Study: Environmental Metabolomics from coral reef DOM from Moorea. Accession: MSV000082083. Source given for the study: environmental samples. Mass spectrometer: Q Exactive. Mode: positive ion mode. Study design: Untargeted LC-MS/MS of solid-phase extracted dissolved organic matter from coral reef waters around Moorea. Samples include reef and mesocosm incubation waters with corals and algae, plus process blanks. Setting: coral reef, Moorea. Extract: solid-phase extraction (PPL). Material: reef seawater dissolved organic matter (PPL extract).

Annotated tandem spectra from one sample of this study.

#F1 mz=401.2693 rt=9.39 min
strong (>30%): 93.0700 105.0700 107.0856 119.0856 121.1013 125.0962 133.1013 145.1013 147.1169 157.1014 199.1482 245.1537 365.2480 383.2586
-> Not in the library, but it fragments like 9-acetyl-17-hydroxy-10,14-dimethyl-20-oxahexacyclo[11.9.0.0<2,10>.0<4,9>.0<14, 19>.0<19,21>]docosane (CC(=O)C12CCCCC1CC1C3CC4OC45CC(O)CCC5(C)C3CCC12C) offset by +13.9793 = +O -H2. Ion C25H37O4+, neutral C25H36O4. The scaffold is a hypothesis.
Peak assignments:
m/z 93.0700 C7H9+
m/z 105.0700 C8H9+
m/z 107.0856 C8H11+
m/z 119.0856 C9H11+
m/z 121.1013 C9H13+
m/z 133.1013 C10H13+
m/z 145.1013 C11H13+
m/z 147.1169 C11H15+
m/z 157.1014 C12H13+
m/z 199.1482 C15H19+
m/z 365.2480 C25H33O2+ (2 H2O lost)
m/z 383.2586 C25H35O3+ (H2O lost)

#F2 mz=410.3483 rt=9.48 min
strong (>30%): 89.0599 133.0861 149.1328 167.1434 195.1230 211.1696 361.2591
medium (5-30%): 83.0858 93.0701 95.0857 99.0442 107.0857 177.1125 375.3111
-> C21H48NO6+; most likely C21H44O6 as [M+NH4]+. No structure assigned. Estimated probability 0.94.
Peak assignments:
m/z 83.0858 C6H11+
m/z 93.0701 C7H9+
m/z 95.0857 C7H11+
m/z 99.0442 C5H7O2+
m/z 107.0857 C8H11+
m/z 149.1328 C11H17+
m/z 167.1434 C11H19O+
m/z 195.1230 C8H19O5+
m/z 211.1696 C13H23O2+
m/z 375.3111 C21H43O5+ (H2O + NH3 lost)

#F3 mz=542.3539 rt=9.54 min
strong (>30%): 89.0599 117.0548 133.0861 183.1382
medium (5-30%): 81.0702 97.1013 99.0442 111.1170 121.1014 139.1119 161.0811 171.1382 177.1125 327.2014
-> C25H52NO11+; most likely C25H48O11 as [M+NH4]+. No structure assigned. Estimated probability 0.99.
Peak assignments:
m/z 81.0702 C6H9+
m/z 89.0599 C4H9O2+
m/z 97.1013 C7H13+
m/z 99.0442 C5H7O2+
m/z 111.1170 C8H15+
m/z 117.0548 C5H9O3+
m/z 121.1014 C9H13+
m/z 133.0861 C6H13O3+
m/z 139.1119 C9H15O+
m/z 161.0811 C7H13O4+
m/z 171.1382 C10H19O2+
m/z 177.1125 C8H17O4+
m/z 183.1382 C11H19O2+
m/z 327.2014 C14H31O8+

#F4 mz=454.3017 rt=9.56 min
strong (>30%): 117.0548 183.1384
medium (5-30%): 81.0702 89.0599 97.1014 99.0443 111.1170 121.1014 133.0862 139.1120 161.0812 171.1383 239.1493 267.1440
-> C21H44NO9+; most likely C21H40O9 as [M+NH4]+. No structure assigned. Estimated probability 0.97.
Possible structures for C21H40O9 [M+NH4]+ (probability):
COC(=O)CCCCCCCCOCCOCCOCCOCCOCC(=O)OC (in silico) 0.15
something else 0.85
Peak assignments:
m/z 81.0702 C6H9+
m/z 89.0599 C4H9O2+
m/z 97.1014 C7H13+
m/z 99.0443 C5H7O2+
m/z 111.1170 C8H15+
m/z 117.0548 C5H9O3+
m/z 121.1014 C9H13+
m/z 133.0862 C6H13O3+
m/z 139.1120 C9H15O+
m/z 161.0812 C7H13O4+
m/z 171.1383 C10H19O2+
m/z 183.1384 C11H19O2+
m/z 239.1493 C10H23O6+
m/z 267.1440 C11H23O7+

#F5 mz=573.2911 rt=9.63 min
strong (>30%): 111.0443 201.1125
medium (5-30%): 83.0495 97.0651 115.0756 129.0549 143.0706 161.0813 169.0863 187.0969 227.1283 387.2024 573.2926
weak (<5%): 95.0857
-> Ion formula probably C28H45O12+. This ion alone may not settle the call. Estimated probability 0.75.
Peak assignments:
m/z 83.0495 C5H7O+
m/z 97.0651 C6H9O+
m/z 111.0443 C6H7O2+
m/z 115.0756 C6H11O2+
m/z 129.0549 C6H9O3+
m/z 143.0706 C7H11O3+
m/z 161.0813 C7H13O4+
m/z 169.0863 C9H13O3+
m/z 187.0969 C9H15O4+
m/z 201.1125 C10H17O4+
m/z 227.1283 C12H19O4+
m/z 387.2024 C19H31O8+
m/z 573.2926 C28H45O12+ (precursor)

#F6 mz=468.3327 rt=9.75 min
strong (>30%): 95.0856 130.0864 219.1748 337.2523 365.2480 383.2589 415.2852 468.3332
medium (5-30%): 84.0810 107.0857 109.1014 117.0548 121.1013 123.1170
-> Ion formula C26H46NO6+; adduct and structure open. Estimated probability 1.00.
Peak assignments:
m/z 95.0856 C7H11+
m/z 107.0857 C8H11+
m/z 109.1014 C8H13+
m/z 117.0548 C5H9O3+
m/z 121.1013 C9H13+
m/z 123.1170 C9H15+
m/z 219.1748 C15H23O+
m/z 337.2523 C24H33O+
m/z 365.2480 C25H33O2+
m/z 383.2589 C25H35O3+ (CH11NO3 lost)
m/z 415.2852 C26H39O4+ (2 H2O + NH3 lost)
m/z 468.3332 C26H46NO6+ (precursor)

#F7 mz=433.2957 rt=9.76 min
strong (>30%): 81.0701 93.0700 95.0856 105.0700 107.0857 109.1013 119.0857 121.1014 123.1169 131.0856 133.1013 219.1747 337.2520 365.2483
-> Ion formula C26H41O5+; adduct and structure open. Estimated probability 1.00.
Peak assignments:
m/z 81.0701 C6H9+
m/z 93.0700 C7H9+
m/z 95.0856 C7H11+
m/z 105.0700 C8H9+
m/z 107.0857 C8H11+
m/z 109.1013 C8H13+
m/z 119.0857 C9H11+
m/z 121.1014 C9H13+
m/z 123.1169 C9H15+
m/z 131.0856 C10H11+
m/z 133.1013 C10H13+
m/z 219.1747 C15H23O+
m/z 337.2520 C24H33O+ (C2H8O4 lost)
m/z 365.2483 C25H33O2+ (CH8O3 lost)

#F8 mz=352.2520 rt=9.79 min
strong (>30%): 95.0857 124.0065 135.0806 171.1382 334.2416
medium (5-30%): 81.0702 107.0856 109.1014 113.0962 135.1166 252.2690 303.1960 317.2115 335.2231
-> Ion formula C17H38NO4S+; adduct and structure open. Estimated probability 0.99.
Peak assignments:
m/z 81.0702 C6H9+
m/z 95.0857 C7H11+
m/z 107.0856 C8H11+
m/z 109.1014 C8H13+
m/z 113.0962 C7H13O+
m/z 124.0065 C2H6NO3S+
m/z 135.0806 C9H11O+
m/z 135.1166 C10H15+
m/z 171.1382 C10H19O2+
m/z 252.2690 C17H34N+ (H4O4S lost)
m/z 334.2416 C17H36NO3S+ (H2O lost)

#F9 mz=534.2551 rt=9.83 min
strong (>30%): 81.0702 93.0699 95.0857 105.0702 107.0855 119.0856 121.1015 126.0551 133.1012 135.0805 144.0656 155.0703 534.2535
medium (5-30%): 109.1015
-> Ion formula probably C24H40NO12+. Estimated probability 0.82.
Peak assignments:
m/z 81.0702 C6H9+
m/z 93.0699 C7H9+
m/z 95.0857 C7H11+
m/z 105.0702 C8H9+
m/z 107.0855 C8H11+
m/z 109.1015 C8H13+
m/z 119.0856 C9H11+
m/z 121.1015 C9H13+
m/z 126.0551 C6H8NO2+
m/z 133.1012 C10H13+
m/z 135.0805 C9H11O+
m/z 144.0656 C6H10NO3+
m/z 155.0703 C8H11O3+
m/z 534.2535 C24H40NO12+ (precursor)

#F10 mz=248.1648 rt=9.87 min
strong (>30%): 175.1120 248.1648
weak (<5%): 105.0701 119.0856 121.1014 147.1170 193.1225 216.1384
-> Ion formula C15H22NO2+; adduct and structure open. Estimated probability 0.99.
Peak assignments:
m/z 147.1170 C11H15+
m/z 175.1120 C12H15O+ (C3H7NO lost)
m/z 216.1384 C14H18NO+ (CH4O lost)
m/z 248.1648 C15H22NO2+ (precursor)

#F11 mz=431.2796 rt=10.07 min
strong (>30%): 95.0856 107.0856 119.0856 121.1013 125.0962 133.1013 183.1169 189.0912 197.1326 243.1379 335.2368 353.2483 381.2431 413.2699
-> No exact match. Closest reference: Bufalin, CC12CCC(O)CC1CCC1C2CCC2(C)C(c3ccc(=O)oc3)CCC12O ([M+H]+ 387.2530), shifted by +44.0262 (+C2H4O). That gives C26H38O5 ([M+H]+). The formula is firmer than the structure.
Peak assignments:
m/z 95.0856 C7H11+
m/z 107.0856 C8H11+
m/z 119.0856 C9H11+
m/z 121.1013 C9H13+
m/z 125.0962 C8H13O+
m/z 133.1013 C10H13+
m/z 183.1169 C14H15+
m/z 189.0912 C12H13O2+
m/z 197.1326 C15H17+
m/z 413.2699 C26H37O4+ (H2O lost)

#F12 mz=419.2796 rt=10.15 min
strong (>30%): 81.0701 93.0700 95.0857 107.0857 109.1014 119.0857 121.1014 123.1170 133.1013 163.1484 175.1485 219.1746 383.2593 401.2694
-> Ion formula C25H39O5+; adduct and structure open. Estimated probability 1.00.
Peak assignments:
m/z 81.0701 C6H9+
m/z 93.0700 C7H9+
m/z 95.0857 C7H11+
m/z 107.0857 C8H11+
m/z 109.1014 C8H13+
m/z 119.0857 C9H11+
m/z 121.1014 C9H13+
m/z 123.1170 C9H15+
m/z 133.1013 C10H13+
m/z 163.1484 C12H19+
m/z 175.1485 C13H19+
m/z 219.1746 C15H23O+
m/z 383.2593 C25H35O3+ (2 H2O lost)
m/z 401.2694 C25H37O4+ (H2O lost)

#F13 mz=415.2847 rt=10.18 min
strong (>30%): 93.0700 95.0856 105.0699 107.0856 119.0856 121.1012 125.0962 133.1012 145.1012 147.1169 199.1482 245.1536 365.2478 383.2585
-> Ion formula C26H39O4+; adduct and structure open. Estimated probability 0.97.
Peak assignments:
m/z 93.0700 C7H9+
m/z 95.0856 C7H11+
m/z 105.0699 C8H9+
m/z 107.0856 C8H11+
m/z 119.0856 C9H11+
m/z 121.1012 C9H13+
m/z 125.0962 C8H13O+
m/z 133.1012 C10H13+
m/z 145.1012 C11H13+
m/z 147.1169 C11H15+
m/z 199.1482 C15H19+
m/z 245.1536 C16H21O2+
m/z 365.2478 C25H33O2+ (CH6O2 lost)
m/z 383.2585 C25H35O3+ (CH4O lost)

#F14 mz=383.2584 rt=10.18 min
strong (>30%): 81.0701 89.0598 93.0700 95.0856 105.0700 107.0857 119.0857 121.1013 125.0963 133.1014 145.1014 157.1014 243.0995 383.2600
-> Ion formula C25H35O3+; adduct and structure open. Estimated probability 0.99. May be an in-source fragment of F12.
Peak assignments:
m/z 81.0701 C6H9+
m/z 93.0700 C7H9+
m/z 95.0856 C7H11+
m/z 105.0700 C8H9+
m/z 107.0857 C8H11+
m/z 119.0857 C9H11+
m/z 121.1013 C9H13+
m/z 125.0963 C8H13O+
m/z 133.1014 C10H13+
m/z 145.1014 C11H13+
m/z 157.1014 C12H13+
m/z 383.2600 C25H35O3+ (precursor)

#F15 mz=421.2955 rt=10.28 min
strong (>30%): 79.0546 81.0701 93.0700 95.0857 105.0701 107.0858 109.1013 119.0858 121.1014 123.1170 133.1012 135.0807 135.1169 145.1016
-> Ion formula C25H41O5+; adduct and structure open. Estimated probability 0.98.
Peak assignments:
m/z 79.0546 C6H7+
m/z 81.0701 C6H9+
m/z 93.0700 C7H9+
m/z 95.0857 C7H11+
m/z 105.0701 C8H9+
m/z 107.0858 C8H11+
m/z 109.1013 C8H13+
m/z 119.0858 C9H11+
m/z 121.1014 C9H13+
m/z 123.1170 C9H15+
m/z 133.1012 C10H13+
m/z 135.0807 C9H11O+
m/z 135.1169 C10H15+
m/z 145.1016 C11H13+

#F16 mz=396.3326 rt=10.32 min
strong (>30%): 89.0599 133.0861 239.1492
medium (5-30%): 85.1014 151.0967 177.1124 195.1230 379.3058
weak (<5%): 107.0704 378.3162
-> C20H46NO6+; most likely C20H42O6 as [M+NH4]+. No structure assigned. Likely class: Organooxygen compounds. Estimated probability 0.95.
Possible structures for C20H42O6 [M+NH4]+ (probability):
2-[2-[2-[2-(2-decoxyethoxy)ethoxy]ethoxy]ethoxy]ethanol, CCCCCCCCCCOCCOCCOCCOCCOCCO 0.52
CCCCC(C)CCCCOCCOCCOCCOCCOCCO 0.06
CCCCCCC(C)CCOCCOCCOCCOCCOCCO 0.05
CC(C)CCCCCCCOCCOCCOCCOCCOCCO 0.04
CCCCCC(C)CCCOCCOCCOCCOCCOCCO 0.04
something else 0.29
Peak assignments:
m/z 85.1014 C6H13+
m/z 89.0599 C4H9O2+
m/z 133.0861 C6H13O3+
m/z 151.0967 C6H15O4+
m/z 177.1124 C8H17O4+
m/z 195.1230 C8H19O5+
m/z 239.1492 C10H23O6+
m/z 379.3058 C20H43O6+ (NH3 lost)

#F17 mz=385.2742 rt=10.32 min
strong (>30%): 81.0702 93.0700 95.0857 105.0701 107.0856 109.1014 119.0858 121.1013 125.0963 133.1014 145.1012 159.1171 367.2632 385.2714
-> Ion formula C25H37O3+; adduct and structure open. Likely class: Prenol lipids. Estimated probability 1.00.
Peak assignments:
m/z 81.0702 C6H9+
m/z 93.0700 C7H9+
m/z 95.0857 C7H11+
m/z 105.0701 C8H9+
m/z 107.0856 C8H11+
m/z 109.1014 C8H13+
m/z 119.0858 C9H11+
m/z 121.1013 C9H13+
m/z 125.0963 C8H13O+
m/z 133.1014 C10H13+
m/z 145.1012 C11H13+
m/z 159.1171 C12H15+
m/z 367.2632 C25H35O2+ (H2O lost)
m/z 385.2714 C25H37O3+ (precursor)

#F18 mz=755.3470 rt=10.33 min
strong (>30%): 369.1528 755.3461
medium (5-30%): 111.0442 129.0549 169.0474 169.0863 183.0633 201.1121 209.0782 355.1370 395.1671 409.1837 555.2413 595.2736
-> C35H56NaO16+; most likely C35H56O16 as [M+Na]+. No structure assigned. Estimated probability 0.91.
Peak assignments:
m/z 111.0442 C6H7O2+
m/z 129.0549 C6H9O3+
m/z 169.0474 C6H10NaO4+
m/z 169.0863 C9H13O3+
m/z 183.0633 C7H12NaO4+
m/z 201.1121 C10H17O4+
m/z 209.0782 C9H14NaO4+
m/z 355.1370 C15H24NaO8+
m/z 369.1528 C16H26NaO8+
m/z 395.1671 C18H28NaO8+
m/z 409.1837 C19H30NaO8+
m/z 555.2413 C25H40NaO12+
m/z 595.2736 C28H44NaO12+
m/z 755.3461 C35H56NaO16+ (precursor)

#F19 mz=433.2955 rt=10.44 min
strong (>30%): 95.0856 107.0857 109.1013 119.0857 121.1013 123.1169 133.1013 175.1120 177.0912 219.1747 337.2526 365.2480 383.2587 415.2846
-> Ion formula C26H41O5+; adduct and structure open. Estimated probability 1.00.
Peak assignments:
m/z 95.0856 C7H11+
m/z 107.0857 C8H11+
m/z 109.1013 C8H13+
m/z 119.0857 C9H11+
m/z 121.1013 C9H13+
m/z 123.1169 C9H15+
m/z 133.1013 C10H13+
m/z 175.1120 C12H15O+
m/z 177.0912 C11H13O2+
m/z 219.1747 C15H23O+
m/z 337.2526 C24H33O+ (C2H8O4 lost)
m/z 365.2480 C25H33O2+ (CH8O3 lost)
m/z 383.2587 C25H35O3+ (CH6O2 lost)
m/z 415.2846 C26H39O4+ (H2O lost)

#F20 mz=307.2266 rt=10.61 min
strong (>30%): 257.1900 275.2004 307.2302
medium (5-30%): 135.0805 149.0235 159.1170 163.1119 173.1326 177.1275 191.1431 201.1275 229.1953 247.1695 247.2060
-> Unassigned.

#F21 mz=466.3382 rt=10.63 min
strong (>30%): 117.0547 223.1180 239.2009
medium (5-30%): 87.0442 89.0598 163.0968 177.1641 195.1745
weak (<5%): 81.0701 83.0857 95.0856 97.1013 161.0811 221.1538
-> C23H48NO8+; most likely C23H44O8 as [M+NH4]+. No structure assigned. Estimated probability 0.99.
Peak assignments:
m/z 81.0701 C6H9+
m/z 83.0857 C6H11+
m/z 87.0442 C4H7O2+
m/z 89.0598 C4H9O2+
m/z 95.0856 C7H11+
m/z 97.1013 C7H13+
m/z 117.0547 C5H9O3+
m/z 161.0811 C7H13O4+
m/z 163.0968 C7H15O4+
m/z 177.1641 C13H21+
m/z 195.1745 C13H23O+
m/z 221.1538 C14H21O2+
m/z 223.1180 C9H19O6+
m/z 239.2009 C15H27O2+

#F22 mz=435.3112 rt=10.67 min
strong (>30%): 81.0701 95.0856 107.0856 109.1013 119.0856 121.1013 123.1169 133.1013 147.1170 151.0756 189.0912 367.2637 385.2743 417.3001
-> Ion formula C26H43O5+; adduct and structure open. Estimated probability 1.00.
Peak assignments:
m/z 81.0701 C6H9+
m/z 95.0856 C7H11+
m/z 107.0856 C8H11+
m/z 109.1013 C8H13+
m/z 119.0856 C9H11+
m/z 121.1013 C9H13+
m/z 123.1169 C9H15+
m/z 133.1013 C10H13+
m/z 147.1170 C11H15+
m/z 151.0756 C9H11O2+
m/z 189.0912 C12H13O2+
m/z 367.2637 C25H35O2+ (CH8O3 lost)
m/z 385.2743 C25H37O3+ (CH6O2 lost)
m/z 417.3001 C26H41O4+ (H2O lost)

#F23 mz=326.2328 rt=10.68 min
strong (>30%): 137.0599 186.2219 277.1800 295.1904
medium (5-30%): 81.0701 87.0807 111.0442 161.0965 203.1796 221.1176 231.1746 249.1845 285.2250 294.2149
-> Ion formula C18H32NO4+; adduct and structure open. Estimated probability 1.00.
Peak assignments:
m/z 81.0701 C6H9+
m/z 87.0807 C5H11O+
m/z 111.0442 C6H7O2+
m/z 137.0599 C8H9O2+
m/z 161.0965 C11H13O+
m/z 186.2219 C12H28N+
m/z 203.1796 C15H23+
m/z 231.1746 C16H23O+ (C2H9NO3 lost)
m/z 249.1845 C16H25O2+ (C2H7NO2 lost)
m/z 277.1800 C17H25O3+ (CH7NO lost)
m/z 295.1904 C17H27O4+ (CH5N lost)

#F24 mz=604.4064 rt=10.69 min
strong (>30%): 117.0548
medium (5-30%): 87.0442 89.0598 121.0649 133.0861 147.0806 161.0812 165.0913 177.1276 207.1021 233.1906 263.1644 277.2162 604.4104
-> C31H58NO10+; most likely C31H54O10 as [M+NH4]+. No structure assigned. Likely class: Benzene and substituted derivatives. Estimated probability 0.96.
Possible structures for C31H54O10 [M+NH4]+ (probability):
COC(=O)COCCOCCOCCOCCOCCOCCOCCOc1ccc(C(C)(C)CC(C)(C)C)cc1 (in silico) 0.17
CCCCCCCCc1ccc(OCCOCCOCCOCCOCCOCCOCCOCC(=O)OC)cc1 0.10
something else 0.73
Peak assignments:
m/z 87.0442 C4H7O2+
m/z 89.0598 C4H9O2+
m/z 117.0548 C5H9O3+
m/z 121.0649 C8H9O+
m/z 133.0861 C6H13O3+
m/z 147.0806 C10H11O+
m/z 161.0812 C7H13O4+
m/z 165.0913 C10H13O2+
m/z 177.1276 C12H17O+
m/z 207.1021 C12H15O3+
m/z 233.1906 C16H25O+
m/z 263.1644 C16H23O3+
m/z 277.2162 C18H29O2+
m/z 604.4104 C31H58NO10+ (precursor)

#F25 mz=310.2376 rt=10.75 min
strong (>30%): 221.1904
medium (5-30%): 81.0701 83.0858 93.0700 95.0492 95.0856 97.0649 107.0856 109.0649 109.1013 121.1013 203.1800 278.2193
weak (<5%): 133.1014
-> Ion formula probably C18H32NO3+. Estimated probability 0.84.
Peak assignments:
m/z 81.0701 C6H9+
m/z 83.0858 C6H11+
m/z 93.0700 C7H9+
m/z 95.0492 C6H7O+
m/z 95.0856 C7H11+
m/z 97.0649 C6H9O+
m/z 107.0856 C8H11+
m/z 109.0649 C7H9O+
m/z 109.1013 C8H13+
m/z 121.1013 C9H13+
m/z 133.1014 C10H13+
m/z 203.1800 C15H23+
m/z 221.1904 C15H25O+ (C3H7NO2 lost)

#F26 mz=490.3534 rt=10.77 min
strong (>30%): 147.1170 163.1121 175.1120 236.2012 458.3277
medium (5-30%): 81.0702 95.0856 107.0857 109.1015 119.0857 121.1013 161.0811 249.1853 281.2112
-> Ion formula C29H48NO5+; adduct and structure open. Estimated probability 0.99.
Peak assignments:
m/z 81.0702 C6H9+
m/z 95.0856 C7H11+
m/z 107.0857 C8H11+
m/z 109.1015 C8H13+
m/z 119.0857 C9H11+
m/z 121.1013 C9H13+
m/z 147.1170 C11H15+
m/z 161.0811 C7H13O4+
m/z 163.1121 C11H15O+
m/z 175.1120 C12H15O+
m/z 236.2012 C15H26NO+
m/z 249.1853 C16H25O2+
m/z 281.2112 C17H29O3+
m/z 458.3277 C28H44NO4+ (CH4O lost)

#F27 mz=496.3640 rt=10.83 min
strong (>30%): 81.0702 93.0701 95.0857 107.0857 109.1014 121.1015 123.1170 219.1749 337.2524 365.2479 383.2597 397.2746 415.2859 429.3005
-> C28H50NO6+; most likely C28H46O6 as [M+NH4]+. No structure assigned. Likely class: Prenol lipids. Estimated probability 0.99.
Peak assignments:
m/z 81.0702 C6H9+
m/z 93.0701 C7H9+
m/z 95.0857 C7H11+
m/z 107.0857 C8H11+
m/z 109.1014 C8H13+
m/z 121.1015 C9H13+
m/z 123.1170 C9H15+
m/z 219.1749 C15H23O+
m/z 365.2479 C25H33O2+
m/z 383.2597 C25H35O3+
m/z 397.2746 C26H37O3+ (C2H13NO3 lost)
m/z 415.2859 C26H39O4+ (C2H11NO2 lost)
m/z 429.3005 C27H41O4+ (CH9NO2 lost)

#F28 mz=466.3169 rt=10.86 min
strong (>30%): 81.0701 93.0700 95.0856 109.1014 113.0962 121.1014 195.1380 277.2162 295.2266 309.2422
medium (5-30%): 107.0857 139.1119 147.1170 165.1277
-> Ion formula C26H44NO6+; adduct and structure open. Estimated probability 0.95.
Peak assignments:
m/z 81.0701 C6H9+
m/z 93.0700 C7H9+
m/z 95.0856 C7H11+
m/z 107.0857 C8H11+
m/z 109.1014 C8H13+
m/z 113.0962 C7H13O+
m/z 121.1014 C9H13+
m/z 139.1119 C9H15O+
m/z 147.1170 C11H15+
m/z 165.1277 C11H17O+
m/z 195.1380 C12H19O2+
m/z 277.2162 C18H29O2+
m/z 295.2266 C18H31O3+
m/z 309.2422 C19H33O3+

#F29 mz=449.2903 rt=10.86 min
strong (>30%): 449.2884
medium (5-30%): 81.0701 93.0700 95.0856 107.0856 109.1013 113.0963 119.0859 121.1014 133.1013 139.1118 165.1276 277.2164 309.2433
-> Ion formula C26H41O6+; adduct and structure open. Estimated probability 0.91.
Peak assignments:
m/z 81.0701 C6H9+
m/z 93.0700 C7H9+
m/z 95.0856 C7H11+
m/z 107.0856 C8H11+
m/z 109.1013 C8H13+
m/z 113.0963 C7H13O+
m/z 119.0859 C9H11+
m/z 121.1014 C9H13+
m/z 133.1013 C10H13+
m/z 139.1118 C9H15O+
m/z 165.1276 C11H17O+
m/z 277.2164 C18H29O2+
m/z 309.2433 C19H33O3+
m/z 449.2884 C26H41O6+ (precursor)

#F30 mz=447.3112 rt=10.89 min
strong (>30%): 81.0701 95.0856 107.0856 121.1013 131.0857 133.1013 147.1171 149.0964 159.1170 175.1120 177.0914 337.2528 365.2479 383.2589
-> Ion formula C27H43O5+; adduct and structure open. Likely class: Prenol lipids. Estimated probability 1.00.
Peak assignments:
m/z 81.0701 C6H9+
m/z 95.0856 C7H11+
m/z 107.0856 C8H11+
m/z 121.1013 C9H13+
m/z 131.0857 C10H11+
m/z 133.1013 C10H13+
m/z 147.1171 C11H15+
m/z 149.0964 C10H13O+
m/z 159.1170 C12H15+
m/z 175.1120 C12H15O+
m/z 177.0914 C11H13O2+
m/z 337.2528 C24H33O+
m/z 365.2479 C25H33O2+ (C2H10O3 lost)
m/z 383.2589 C25H35O3+ (C2H8O2 lost)

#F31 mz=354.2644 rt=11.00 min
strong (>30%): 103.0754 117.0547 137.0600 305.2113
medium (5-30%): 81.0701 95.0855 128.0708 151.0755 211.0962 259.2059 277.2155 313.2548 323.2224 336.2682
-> Ion formula C20H36NO4+; adduct and structure open. Estimated probability 1.00.
Peak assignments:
m/z 81.0701 C6H9+
m/z 95.0855 C7H11+
m/z 103.0754 C5H11O2+
m/z 117.0547 C5H9O3+
m/z 137.0600 C8H9O2+
m/z 151.0755 C9H11O2+
m/z 211.0962 C11H15O4+
m/z 259.2059 C18H27O+ (C2H9NO3 lost)
m/z 305.2113 C19H29O3+ (CH7NO lost)
m/z 323.2224 C19H31O4+ (CH5N lost)

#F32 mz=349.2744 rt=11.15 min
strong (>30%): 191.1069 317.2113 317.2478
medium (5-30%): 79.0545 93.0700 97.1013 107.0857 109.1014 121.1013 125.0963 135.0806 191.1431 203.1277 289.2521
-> Ion formula C22H37O3+; adduct and structure open. Estimated probability 1.00.
Peak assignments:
m/z 79.0545 C6H7+
m/z 93.0700 C7H9+
m/z 97.1013 C7H13+
m/z 107.0857 C8H11+
m/z 109.1014 C8H13+
m/z 121.1013 C9H13+
m/z 125.0963 C8H13O+
m/z 135.0806 C9H11O+
m/z 191.1069 C12H15O2+
m/z 191.1431 C13H19O+
m/z 289.2521 C20H33O+ (C2H4O2 lost)
m/z 317.2478 C21H33O2+ (CH4O lost)

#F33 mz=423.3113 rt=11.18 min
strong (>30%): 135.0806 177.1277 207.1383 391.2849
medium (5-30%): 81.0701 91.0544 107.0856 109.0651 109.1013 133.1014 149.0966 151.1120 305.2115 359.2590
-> Ion formula C25H43O5+; adduct and structure open. Estimated probability 0.97.
Peak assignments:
m/z 81.0701 C6H9+
m/z 91.0544 C7H7+
m/z 107.0856 C8H11+
m/z 109.0651 C7H9O+
m/z 109.1013 C8H13+
m/z 133.1014 C10H13+
m/z 135.0806 C9H11O+
m/z 149.0966 C10H13O+
m/z 151.1120 C10H15O+
m/z 177.1277 C12H17O+
m/z 207.1383 C13H19O2+
m/z 305.2115 C19H29O3+
m/z 359.2590 C23H35O3+ (C2H8O2 lost)
m/z 391.2849 C24H39O4+ (CH4O lost)
